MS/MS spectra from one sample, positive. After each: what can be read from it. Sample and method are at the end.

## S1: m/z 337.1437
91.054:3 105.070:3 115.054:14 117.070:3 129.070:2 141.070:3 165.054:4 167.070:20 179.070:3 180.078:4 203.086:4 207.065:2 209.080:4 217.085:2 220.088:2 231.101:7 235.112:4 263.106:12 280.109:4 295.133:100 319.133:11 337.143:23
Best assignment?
The ion is C21H21O4+. Estimated probability 0.97. It comes off at 631 s.

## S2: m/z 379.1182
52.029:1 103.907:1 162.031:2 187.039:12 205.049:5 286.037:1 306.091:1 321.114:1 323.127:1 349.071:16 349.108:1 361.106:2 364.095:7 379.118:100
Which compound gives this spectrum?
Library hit: Jamaicin; C22H18O6; [M+H]+; COc1cc2c(cc1-c1coc3c4c(ccc3c1=O)OC(C)(C)C=C4)OCO2. It comes off at 688 s.

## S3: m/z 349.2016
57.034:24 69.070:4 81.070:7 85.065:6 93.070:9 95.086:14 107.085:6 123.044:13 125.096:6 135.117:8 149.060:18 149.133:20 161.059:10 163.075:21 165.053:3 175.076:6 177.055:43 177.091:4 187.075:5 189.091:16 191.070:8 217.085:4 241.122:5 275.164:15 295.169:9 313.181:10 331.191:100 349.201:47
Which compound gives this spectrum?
Likely formula C20H28O5 ([M+H]+, ion C20H29O5+). Estimated probability 0.83. It comes off at 685 s.
Possible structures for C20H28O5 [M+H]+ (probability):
- 6,8-dihydroxy-3-(10-oxoundecyl)-3,4-dihydroisochromen-1-one, CC(=O)CCCCCCCCCC1Cc2cc(O)cc(O)c2C(=O)O1, p=0.27
- not listed, p=0.73

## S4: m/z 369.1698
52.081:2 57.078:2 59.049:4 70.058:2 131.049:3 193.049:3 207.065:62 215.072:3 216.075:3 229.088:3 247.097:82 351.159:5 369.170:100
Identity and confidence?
[M+H]+, C22H24O5, COc1cc(OC)c2c(c1C=CC(C)(C)O)OC(c1ccccc1)CC2=O, 8-[(E)-3-hydroxy-3-methylbut-1-enyl]-5,7-dimethoxy-2-phenyl-2,3-dihydrochromen-4-one [level 2]. It comes off at 441 s.

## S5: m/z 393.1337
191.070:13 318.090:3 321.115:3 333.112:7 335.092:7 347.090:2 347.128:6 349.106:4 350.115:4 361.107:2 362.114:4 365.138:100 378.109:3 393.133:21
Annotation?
The ion is C23H21O6+. Estimated probability 1.00. It comes off at 534 s.

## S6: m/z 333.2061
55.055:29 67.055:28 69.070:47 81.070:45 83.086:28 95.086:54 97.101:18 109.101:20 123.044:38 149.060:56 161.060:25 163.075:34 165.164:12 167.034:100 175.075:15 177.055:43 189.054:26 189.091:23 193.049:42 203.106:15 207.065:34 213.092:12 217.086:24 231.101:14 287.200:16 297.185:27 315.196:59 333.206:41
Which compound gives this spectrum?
C20H30O5, seen as [M+H-H2O]+. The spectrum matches 6,8-dihydroxy-3-(10-hydroxyundecyl)-3,4-dihydroisochromen-1-one, O1C(=O)c2c(O)cc(O)cc2CC1CCCCCCCCCC(C)O (MSI level 2). Chain isomers are possible. It comes off at 648 s.

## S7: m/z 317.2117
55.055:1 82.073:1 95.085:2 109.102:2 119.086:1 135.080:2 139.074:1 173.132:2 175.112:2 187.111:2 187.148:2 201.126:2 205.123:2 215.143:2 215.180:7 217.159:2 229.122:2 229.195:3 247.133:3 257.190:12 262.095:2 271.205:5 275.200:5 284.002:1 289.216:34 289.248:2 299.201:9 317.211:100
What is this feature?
The ion is C20H29O3+. Estimated probability 0.99. It comes off at 575 s.

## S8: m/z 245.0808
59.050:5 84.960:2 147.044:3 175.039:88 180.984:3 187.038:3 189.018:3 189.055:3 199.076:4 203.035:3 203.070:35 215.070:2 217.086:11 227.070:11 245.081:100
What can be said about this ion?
The ion is C14H13O4+. Likely class: Coumarins and derivatives. Estimated probability 1.00. It comes off at 515 s.

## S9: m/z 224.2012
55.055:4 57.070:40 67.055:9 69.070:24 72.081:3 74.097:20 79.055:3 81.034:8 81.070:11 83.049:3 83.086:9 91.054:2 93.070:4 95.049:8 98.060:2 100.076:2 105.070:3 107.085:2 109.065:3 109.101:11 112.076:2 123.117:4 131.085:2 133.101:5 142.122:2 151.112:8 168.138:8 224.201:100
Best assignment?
[M+H]+ of Pellitorine (C14H25NO); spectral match. CCCCCC=CC=CC(=O)NCC(C)C. It comes off at 652 s.

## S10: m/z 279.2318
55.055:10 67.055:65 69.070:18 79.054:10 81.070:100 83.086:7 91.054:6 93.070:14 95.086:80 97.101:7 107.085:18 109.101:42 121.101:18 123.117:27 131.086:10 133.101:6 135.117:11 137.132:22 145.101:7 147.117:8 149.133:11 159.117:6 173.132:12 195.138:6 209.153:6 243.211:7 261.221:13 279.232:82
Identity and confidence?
The ion is C18H31O2+. Likely class: Fatty Acyls. Estimated probability 1.00. It comes off at 580 s.

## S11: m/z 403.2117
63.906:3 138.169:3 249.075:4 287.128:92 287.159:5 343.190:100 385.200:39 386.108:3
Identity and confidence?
The ion is C23H31O6+. Estimated probability 1.00. It comes off at 892 s.

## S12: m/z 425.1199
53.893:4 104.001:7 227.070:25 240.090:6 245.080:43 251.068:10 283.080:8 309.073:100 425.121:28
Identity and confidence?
Likely formula C21H22O8 ([M+Na]+, ion C21H22NaO8+). Estimated probability 0.99. It comes off at 511 s.
Possible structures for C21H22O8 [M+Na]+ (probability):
- CC(=O)OC1C(OC(=O)C2(C)OC2C)c2c(ccc3ccc(=O)oc23)OC1(C)C, p=0.30
- 3'-Epoxyangeloyloxy-4'-acetoxy-3',4'-dihydroseselin, CC(=O)OC1c2c(ccc3ccc(=O)oc23)OC(C)(C)C1OC(=O)C1(C)OC1C, p=0.04
- not listed, p=0.66

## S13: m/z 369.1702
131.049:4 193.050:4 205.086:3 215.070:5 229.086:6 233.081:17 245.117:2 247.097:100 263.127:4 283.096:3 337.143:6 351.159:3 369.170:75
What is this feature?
Putatively 8-[(E)-3-hydroxy-3-methylbut-1-enyl]-5,7-dimethoxy-2-phenyl-2,3-dihydrochromen-4-one (C22H24O5, [M+H]+): COc1cc(OC)c2c(c1C=CC(C)(C)O)OC(c1ccccc1)CC2=O. It comes off at 410 s.

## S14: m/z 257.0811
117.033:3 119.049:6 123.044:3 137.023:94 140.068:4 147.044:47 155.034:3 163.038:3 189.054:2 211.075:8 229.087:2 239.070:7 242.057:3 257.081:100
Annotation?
[M+H]+ of isoliquiritigenin (C15H12O4); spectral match. O=C(C=Cc1ccc(O)cc1)c1ccc(O)cc1O Could also be Liquiritigenin (O=C1CC(c2ccc(O)cc2)Oc2cc(O)ccc21). It comes off at 358 s.

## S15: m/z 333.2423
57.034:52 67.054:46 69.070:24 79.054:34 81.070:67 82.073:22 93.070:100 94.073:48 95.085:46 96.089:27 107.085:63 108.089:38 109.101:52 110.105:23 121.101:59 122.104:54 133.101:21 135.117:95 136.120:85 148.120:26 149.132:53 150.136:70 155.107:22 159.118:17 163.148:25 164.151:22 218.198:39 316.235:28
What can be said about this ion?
The ion is C21H33O3+. Estimated probability 1.00. It comes off at 907 s.

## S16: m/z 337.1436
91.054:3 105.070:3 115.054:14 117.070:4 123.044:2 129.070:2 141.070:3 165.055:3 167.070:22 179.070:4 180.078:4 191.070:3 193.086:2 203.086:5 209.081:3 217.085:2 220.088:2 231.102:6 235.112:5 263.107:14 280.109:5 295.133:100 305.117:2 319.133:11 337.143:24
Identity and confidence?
The ion is C21H21O4+. Estimated probability 0.97. It comes off at 668 s.

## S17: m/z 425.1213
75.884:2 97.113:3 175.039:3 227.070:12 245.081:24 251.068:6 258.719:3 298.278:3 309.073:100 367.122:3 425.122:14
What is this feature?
Likely formula C21H22O8 ([M+Na]+, ion C21H22NaO8+). Estimated probability 0.99. It comes off at 542 s.
Possible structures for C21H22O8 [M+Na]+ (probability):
- CC(=O)OC1C(OC(=O)C2(C)OC2C)c2c(ccc3ccc(=O)oc23)OC1(C)C, p=0.45
- 3'-Epoxyangeloyloxy-4'-acetoxy-3',4'-dihydroseselin, CC(=O)OC1c2c(ccc3ccc(=O)oc23)OC(C)(C)C1OC(=O)C1(C)OC1C, p=0.04
- not listed, p=0.51

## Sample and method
Acquired on: Q Exactive
Preparation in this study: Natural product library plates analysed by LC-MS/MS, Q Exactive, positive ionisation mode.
Material: natural product library plate
Method: Q Exactive, positive mode
Title: NIH NPAC ACONN Natural Products - Q-Exactive - Positive
Repository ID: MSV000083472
